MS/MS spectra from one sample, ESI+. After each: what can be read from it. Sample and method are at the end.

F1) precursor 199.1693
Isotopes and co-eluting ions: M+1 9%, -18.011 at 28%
199.1693 100 C12H23O2+ precursor
81.0697 95 C6H9+ (loss of C6H14O2)
67.0541 54 C5H7+ (loss of C7H16O2)
55.0541 50 C4H7+ (loss of C8H16O2)
95.0854 39 C7H11+ (loss of C5H12O2)
163.1481 39 C12H19+ (loss of 2 H2O)
71.0490 35 C4H7O+ (loss of C8H16O)
107.0854 34 C8H11+ (loss of C4H12O2)
57.0698 34 C4H9+ (loss of C8H14O2)
93.0698 34 C7H9+ (loss of C5H14O2)
181.1589 32 C12H21O+ (loss of H2O)
69.0697 31 C5H9+ (loss of C7H14O2)
97.0647 30 C6H9O+ (loss of C6H14O)
79.0541 28 C6H7+ (loss of C6H16O2)
123.1168 27 C9H15+ (loss of C3H8O2)
121.1012 26 C9H13+ (loss of C3H10O2)
83.0854 25 C6H11+ (loss of C6H12O2)
93.0365 19
85.0647 19 C5H9O+ (loss of C7H14O)
97.1012 15 C7H13+ (loss of C5H10O2)
75.0259 14
109.1011 14 C8H13+ (loss of C4H10O2)
57.0334 14 C3H5O+ (loss of C9H18O)
83.0490 13 C5H7O+ (loss of C7H16O)
135.1166 12 C10H15+ (loss of C2H8O2)
71.0853 12 C5H11+ (loss of C7H12O2)
111.0804 11 C7H11O+ (loss of C5H12O)
139.0864 10
Interpretation: Composition C12H23O2+; not identified further. tR 235 s. CE 35.

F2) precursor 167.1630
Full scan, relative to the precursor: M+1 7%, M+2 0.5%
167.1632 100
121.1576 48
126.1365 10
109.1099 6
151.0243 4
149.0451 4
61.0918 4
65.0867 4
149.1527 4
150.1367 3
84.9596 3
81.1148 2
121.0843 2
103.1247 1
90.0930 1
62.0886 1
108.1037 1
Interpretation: No annotation. tR 236 s. CE 35.

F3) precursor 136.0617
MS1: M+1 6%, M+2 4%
136.0618 100 C5H6N5+ precursor
119.0353 23 C5H3N4+ (loss of NH3)
94.0399 4 C4H4N3+ (loss of CH2N2)
92.0243 3 C4H2N3+ (loss of CH4N2)
91.0542 1
67.0290 1 C3H3N2+ (loss of C2H3N3)
109.0508 1 C4H5N4+ (loss of HCN)
72.9370 1
90.9476 1
55.9343 1
107.9504 1
109.0107 1
Interpretation: Level 2: Adenine | C5H5N5 | [M+H]+ | Nc1ncnc2[nH]cnc12 No standard was run, so an isomer is possible. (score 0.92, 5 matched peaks). tR 232 s. CE 35.

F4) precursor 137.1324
81.0698 100 C6H9+ (loss of C4H8)
95.0855 76 C7H11+ (loss of C3H6)
90.9477 41
72.9371 29
137.1325 28 C10H17+ precursor
67.0542 27 C5H7+ (loss of C5H10)
56.9422 23
92.0575 20
118.9426 18
79.0542 18 C6H7+ (loss of C4H10)
91.0542 13
55.0542 11 C4H7+ (loss of C6H10)
120.0387 10
93.0698 9 C7H9+ (loss of C3H8)
109.0648 9
109.0760 7
95.0491 7
109.1012 6 C8H13+ (loss of C2H4)
57.0698 6 C4H9+ (loss of C6H8)
69.0698 6 C5H9+ (loss of C5H8)
65.0385 4 C5H5+ (loss of C5H12)
53.0385 4
119.0685 3
74.9528 3
95.0603 3
108.9583 3
110.0600 3
119.0493 3
Interpretation: Composition C10H17+; not identified further. tR 233 s. CE 35.

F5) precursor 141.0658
141.0659 100 C6H9N2O2+ precursor
123.0554 62 C6H7N2O+ (loss of H2O)
97.0396 62 C4H5N2O+ (loss of C2H4O)
95.0855 37
113.0709 32 C5H9N2O+ (loss of CO)
67.0542 30 C5H7+ (loss of CH2N2O2)
81.0698 26
95.0491 22
85.0760 22 C4H9N2+ (loss of C2O2)
56.0494 22 C3H6N+ (loss of C3H3NO2)
55.0542 18 C4H7+ (loss of C2H2N2O2)
123.1169 17
68.0494 15 C4H6N+ (loss of C2H3NO2)
83.0855 13
71.0491 12 C4H7O+ (loss of C2H2N2O)
95.0603 11 C5H7N2+ (loss of CH2O2)
99.0553 11 C4H7N2O+ (loss of C2H2O)
123.0442 10
69.0446 10 C3H5N2+ (loss of C3H4O2)
84.0682 9
70.0650 9 C4H8N+ (loss of C2HNO2)
81.0334 8 C5H5O+ (loss of CH4N2O)
79.0542 8
123.0805 8
99.0440 8
57.0335 8 C3H5O+ (loss of C3H4N2O)
71.0603 7 C3H7N2+ (loss of C3H2O2)
113.0596 7
Interpretation: Composition C6H9N2O2+; not identified further. tR 234 s. CE 35.

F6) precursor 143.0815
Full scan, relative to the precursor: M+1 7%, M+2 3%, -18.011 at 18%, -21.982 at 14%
87.0916 100 C4H11N2+ (loss of C2O2)
115.0865 64 C5H11N2O+ (loss of CO)
143.0815 48 C6H11N2O2+ precursor
72.0443 32 C3H6NO+ (loss of C3H5NO)
55.0542 19 C4H7+ (loss of C2H4N2O2)
71.0603 15 C3H7N2+ (loss of C3H4O2)
97.0647 13
93.0366 10
70.0650 8 C4H8N+ (loss of C2H3NO2)
69.0698 8 C5H9+ (loss of CH2N2O2)
75.0260 7
125.0710 7 C6H9N2O+ (loss of H2O)
97.0759 7 C5H9N2+ (loss of CH2O2)
115.1228 7
79.0541 7
86.0600 6 C4H8NO+ (loss of C2H3NO)
125.0233 6
98.0599 6 C5H8NO+ (loss of CH3NO)
55.0178 6 C3H3O+ (loss of C3H8N2O)
97.1011 6
69.0334 5 C4H5O+ (loss of C2H6N2O)
83.0491 5 C5H7O+ (loss of CH4N2O)
125.0961 5
83.0854 5
125.0597 5
97.0283 4 C5H5O2+ (loss of CH6N2)
115.0501 3
81.0698 3
Interpretation: Composition C6H11N2O2+; not identified further. tR 233 s. CE 35.

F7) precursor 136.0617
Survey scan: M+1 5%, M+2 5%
136.0618 100 C5H6N5+ precursor
119.0352 22 C5H3N4+ (loss of NH3)
94.0399 4 C4H4N3+ (loss of CH2N2)
92.0242 3 C4H2N3+ (loss of CH4N2)
91.0541 1
109.0508 1 C4H5N4+ (loss of HCN)
67.0290 1 C3H3N2+ (loss of C2H3N3)
109.0105 1
Interpretation: Adenine, C5H5N5, [M+H]+, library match (level 2). SMILES Nc1ncnc2[nH]cnc12 A positional isomer or stereoisomer could give the same spectrum. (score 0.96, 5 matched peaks). tR 235 s. CE 35.

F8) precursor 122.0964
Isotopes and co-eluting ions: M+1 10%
122.0965 100 C8H12N+ precursor
79.0542 7 C6H7+ (loss of C2H5N)
107.0730 3 C7H9N+•
106.0651 2 C7H8N+ (loss of CH4)
81.0698 2 C6H9+ (loss of C2H3N)
53.0385 2 C4H5+ (loss of C4H7N)
95.0491 1
97.0076 1
77.0385 1 C6H5+ (loss of C2H7N)
78.9970 1
94.0651 1 C6H8N+ (loss of C2H4)
Interpretation: Ion C8H12N+, likely [M+H]+ of C8H11N; structure open. tR 236 s. CE 35.
Structure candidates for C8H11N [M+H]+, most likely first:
  2,4,6-Trimethylpyridine, Cc1cc(C)nc(C)c1 32%
  2,3,6-trimethylpyridine, Cc1ccc(C)c(C)n1 6%
  none of these 62%

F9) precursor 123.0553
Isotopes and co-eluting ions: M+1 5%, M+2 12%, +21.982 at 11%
123.0554 100 C6H7N2O+ precursor
80.0494 38 C5H6N+ (loss of HNCO)
96.0444 18 C5H6NO+ (loss of HCN)
81.0698 9
95.0491 8
53.0385 5 C4H5+ (loss of C2H2N2O)
79.0542 5
95.0603 4
67.0542 3
78.0338 3 C5H4N+ (loss of CH3NO)
108.0763 3
95.0855 2
79.0178 2
77.0386 2
105.0447 2 C6H5N2+ (loss of H2O)
111.0553 2
106.0288 2 C6H4NO+ (loss of NH3)
55.0542 1
107.0685 1
82.0732 1
56.9647 1
100.0244 1
81.0446 1
68.0495 1 C4H6N+ (loss of C2HNO)
54.0419 1
88.0232 1
Interpretation: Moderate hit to Nicotinamide, NC(=O)c1cccnc1; C6H6N2O as [M+H]+. The formula is firmer than the structure. The isomer Isonicotinamide (NC(=O)c1ccncc1) fits about as well. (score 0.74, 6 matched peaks) May be an in-source fragment of F5. tR 238 s. CE 35.

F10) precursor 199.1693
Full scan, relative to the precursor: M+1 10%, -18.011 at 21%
199.1692 100 C12H23O2+ precursor
81.0697 87 C6H9+ (loss of C6H14O2)
55.0541 60 C4H7+ (loss of C8H16O2)
67.0541 50 C5H7+ (loss of C7H16O2)
95.0854 43 C7H11+ (loss of C5H12O2)
97.0646 40 C6H9O+ (loss of C6H14O)
69.0697 35 C5H9+ (loss of C7H14O2)
57.0697 33 C4H9+ (loss of C8H14O2)
71.0490 33 C4H7O+ (loss of C8H16O)
93.0697 31 C7H9+ (loss of C5H14O2)
107.0854 30 C8H11+ (loss of C4H12O2)
163.1479 30 C12H19+ (loss of 2 H2O)
121.1011 29 C9H13+ (loss of C3H10O2)
79.0541 26 C6H7+ (loss of C6H16O2)
181.1586 25 C12H21O+ (loss of H2O)
83.0854 22 C6H11+ (loss of C6H12O2)
93.0365 22
123.1168 22 C9H15+ (loss of C3H8O2)
97.1010 20 C7H13+ (loss of C5H10O2)
75.0259 20
83.0490 17 C5H7O+ (loss of C7H16O)
57.0334 17 C3H5O+ (loss of C9H18O)
109.1010 16 C8H13+ (loss of C4H10O2)
85.0646 15 C5H9O+ (loss of C7H14O)
139.0865 13
111.0803 13 C7H11O+ (loss of C5H12O)
71.0854 11 C5H11+ (loss of C7H12O2)
87.0440 11 C4H7O2+ (loss of C8H16)
Interpretation: Composition C12H23O2+; not identified further. tR 231 s. CE 35.

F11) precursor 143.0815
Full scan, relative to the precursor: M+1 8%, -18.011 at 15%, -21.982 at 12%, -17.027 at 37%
87.0916 100 C4H11N2+ (loss of C2O2)
115.0864 68 C5H11N2O+ (loss of CO)
143.0815 56 C6H11N2O2+ precursor
72.0442 36 C3H6NO+ (loss of C3H5NO)
120.0235 22
71.0602 18 C3H7N2+ (loss of C3H4O2)
55.0541 18 C4H7+ (loss of C2H4N2O2)
97.0075 14
97.0646 12
93.0365 11
78.9969 9
70.0650 9 C4H8N+ (loss of C2H3NO2)
115.1228 8
97.0759 8 C5H9N2+ (loss of CH2O2)
98.0599 7 C5H8NO+ (loss of CH3NO)
75.0259 7
125.0709 7 C6H9N2O+ (loss of H2O)
125.0233 7
69.0697 6 C5H9+ (loss of CH2N2O2)
86.0600 6 C4H8NO+ (loss of C2H3NO)
79.0541 6
102.0129 5
97.0283 5 C5H5O2+ (loss of CH6N2)
55.0177 5 C3H3O+ (loss of C3H8N2O)
83.0490 5 C5H7O+ (loss of CH4N2O)
125.0597 5
97.1010 4
69.0333 4 C4H5O+ (loss of C2H6N2O)
Interpretation: Composition C6H11N2O2+; not identified further. tR 237 s. CE 35.

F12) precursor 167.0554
151.0243 100 C4H7O6+ (loss of CH4)
149.0450 89 C5H9O5+ (loss of H2O)
167.0555 66 C5H11O6+ precursor
121.0841 18
73.0467 10
84.9596 8
75.0260 8
91.0573 7
79.0541 7
107.0854 7
93.0365 6
93.0698 6
121.1012 4
81.0698 4
149.1326 3
149.0962 3
104.0575 3
91.0542 3
95.0490 3
121.0761 3
67.0541 3
97.0646 3
109.0647 2
121.0649 2
133.0134 2
55.0541 2
Interpretation: Composition C5H11O6+; not identified further. May be an in-source fragment. tR 233 s. CE 35.

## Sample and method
Source: Homo sapiens
MS platform: Thermo Orbitrap Fusion Lumos Tribrid
Method: reversed-phase positive mode
Clinical group: leukemia
Material: pre-infusion CD19 CAR-T cells
This injection: sample source: CAR-T cells; outcome: Short term responders
Title: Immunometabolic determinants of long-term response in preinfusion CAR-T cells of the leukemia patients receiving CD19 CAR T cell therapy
